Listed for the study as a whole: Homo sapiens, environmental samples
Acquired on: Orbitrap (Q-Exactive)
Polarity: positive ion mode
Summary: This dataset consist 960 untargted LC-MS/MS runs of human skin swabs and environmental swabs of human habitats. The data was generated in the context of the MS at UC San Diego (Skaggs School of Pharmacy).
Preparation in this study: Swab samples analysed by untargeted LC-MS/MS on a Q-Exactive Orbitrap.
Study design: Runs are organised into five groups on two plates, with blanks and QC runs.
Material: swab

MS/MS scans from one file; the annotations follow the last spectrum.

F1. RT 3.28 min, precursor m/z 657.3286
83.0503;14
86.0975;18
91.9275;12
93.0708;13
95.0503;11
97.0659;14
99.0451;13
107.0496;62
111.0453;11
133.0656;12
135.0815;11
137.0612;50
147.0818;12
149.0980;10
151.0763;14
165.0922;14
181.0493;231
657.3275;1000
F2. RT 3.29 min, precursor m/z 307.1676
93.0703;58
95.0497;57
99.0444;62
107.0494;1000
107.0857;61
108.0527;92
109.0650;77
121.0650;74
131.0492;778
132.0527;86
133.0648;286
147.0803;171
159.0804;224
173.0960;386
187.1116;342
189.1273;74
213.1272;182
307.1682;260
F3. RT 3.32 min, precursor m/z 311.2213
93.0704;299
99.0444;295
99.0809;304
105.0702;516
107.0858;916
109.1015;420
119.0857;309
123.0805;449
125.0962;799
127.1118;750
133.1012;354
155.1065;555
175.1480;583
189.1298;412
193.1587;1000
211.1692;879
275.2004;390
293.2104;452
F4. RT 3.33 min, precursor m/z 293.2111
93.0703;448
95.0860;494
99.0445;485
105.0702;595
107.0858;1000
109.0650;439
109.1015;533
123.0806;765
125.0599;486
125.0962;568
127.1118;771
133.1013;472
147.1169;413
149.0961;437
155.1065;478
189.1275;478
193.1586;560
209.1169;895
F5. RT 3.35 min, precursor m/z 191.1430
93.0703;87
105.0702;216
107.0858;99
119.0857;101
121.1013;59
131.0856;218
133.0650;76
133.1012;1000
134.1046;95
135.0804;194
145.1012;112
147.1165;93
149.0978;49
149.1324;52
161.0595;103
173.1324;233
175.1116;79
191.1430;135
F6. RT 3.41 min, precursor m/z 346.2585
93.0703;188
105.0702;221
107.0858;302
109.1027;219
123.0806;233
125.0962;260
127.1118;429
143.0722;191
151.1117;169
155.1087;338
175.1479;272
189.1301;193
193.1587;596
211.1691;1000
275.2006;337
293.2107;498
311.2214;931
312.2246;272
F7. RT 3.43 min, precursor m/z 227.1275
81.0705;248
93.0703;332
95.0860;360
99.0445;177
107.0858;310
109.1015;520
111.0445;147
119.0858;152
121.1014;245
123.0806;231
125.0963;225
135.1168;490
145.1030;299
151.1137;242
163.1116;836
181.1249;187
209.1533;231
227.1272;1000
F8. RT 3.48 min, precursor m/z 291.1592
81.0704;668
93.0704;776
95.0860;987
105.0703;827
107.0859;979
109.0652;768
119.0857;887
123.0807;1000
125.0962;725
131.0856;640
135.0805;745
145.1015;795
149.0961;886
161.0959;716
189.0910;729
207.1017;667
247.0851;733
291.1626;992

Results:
F1 (657.3286): Unassigned.
F2 (307.1676): The ion is C21H23O2+.
Annotated peaks: 93.0703: C7H9+; 95.0497: C6H7O+; 99.0444: C5H7O2+; 107.0494: C7H7O+; 107.0857: C8H11+; 109.0650: C7H9O+; 121.0650: C8H9O+; 131.0492: C9H7O+; 133.0648: C9H9O+; 147.0803: C10H11O+; 159.0804: C11H11O+; 173.0960: C12H13O+; 187.1116: C13H15O+; 189.1273: C13H17O+; 213.1272: C15H17O+ (loss of C6H6O); 307.1682: precursor
F3 (311.2213): The ion is C18H31O4+.
Annotated peaks: 93.0704: C7H9+; 99.0444: C5H7O2+; 99.0809: C6H11O+; 105.0702: C8H9+; 107.0858: C8H11+; 109.1015: C8H13+; 119.0857: C9H11+; 125.0962: C8H13O+; 127.1118: C8H15O+; 133.1012: C10H13+; 155.1065: C9H15O2+; 175.1480: C13H19+; 193.1587: C13H21O+; 211.1692: C13H23O2+; 275.2004: C18H27O2+ (loss of 2 H2O); 293.2104: C18H29O3+ (loss of H2O)
F4 (293.2111): The ion is C18H29O3+.
Annotated peaks: 93.0703: C7H9+; 95.0860: C7H11+; 99.0445: C5H7O2+; 105.0702: C8H9+; 107.0858: C8H11+; 109.0650: C7H9O+; 109.1015: C8H13+; 125.0599: C7H9O2+; 125.0962: C8H13O+; 127.1118: C8H15O+; 133.1013: C10H13+; 147.1169: C11H15+; 149.0961: C10H13O+; 155.1065: C9H15O2+; 189.1275: C13H17O+; 193.1586: C13H21O+; 209.1169: C12H17O3+ (loss of C6H12)
F5 (191.1430): The ion is C13H19O+.
Annotated peaks: 93.0703: C7H9+ (loss of C6H10O); 105.0702: C8H9+ (loss of C5H10O); 107.0858: C8H11+ (loss of C5H8O); 119.0857: C9H11+ (loss of C4H8O); 121.1013: C9H13+ (loss of C4H6O); 131.0856: C10H11+ (loss of C3H8O); 133.0650: C9H9O+ (loss of C4H10); 133.1012: C10H13+ (loss of C3H6O); 145.1012: C11H13+ (loss of C2H6O); 147.1165: C11H15+ (loss of C2H4O); 149.1324: C11H17+ (loss of C2H2O); 173.1324: C13H17+ (loss of H2O); 175.1116: C12H15O+ (loss of CH4); 191.1430: precursor
F6 (346.2585): Ion C18H36NO5+, likely [M+NH4]+ of C18H32O5; structure open.
Annotated peaks: 93.0703: C7H9+; 105.0702: C8H9+; 107.0858: C8H11+; 125.0962: C8H13O+; 127.1118: C8H15O+; 151.1117: C10H15O+; 175.1479: C13H19+; 211.1691: C13H23O2+; 275.2006: C18H27O2+ (loss of H9NO3); 293.2107: C18H29O3+ (loss of 2 H2O + NH3); 311.2214: C18H31O4+ (loss of H2O + NH3)
F7 (227.1275): Ion C12H19O4+, likely [M+H]+ of C12H18O4; structure open.
Annotated peaks: 81.0705: C6H9+; 93.0703: C7H9+; 95.0860: C7H11+; 99.0445: C5H7O2+; 107.0858: C8H11+; 109.1015: C8H13+; 111.0445: C6H7O2+; 119.0858: C9H11+; 121.1014: C9H13+; 125.0963: C8H13O+; 135.1168: C10H15+ (loss of C2H4O4); 163.1116: C11H15O+ (loss of CH2O2 + H2O); 227.1272: precursor
F8 (291.1592): Unknown.
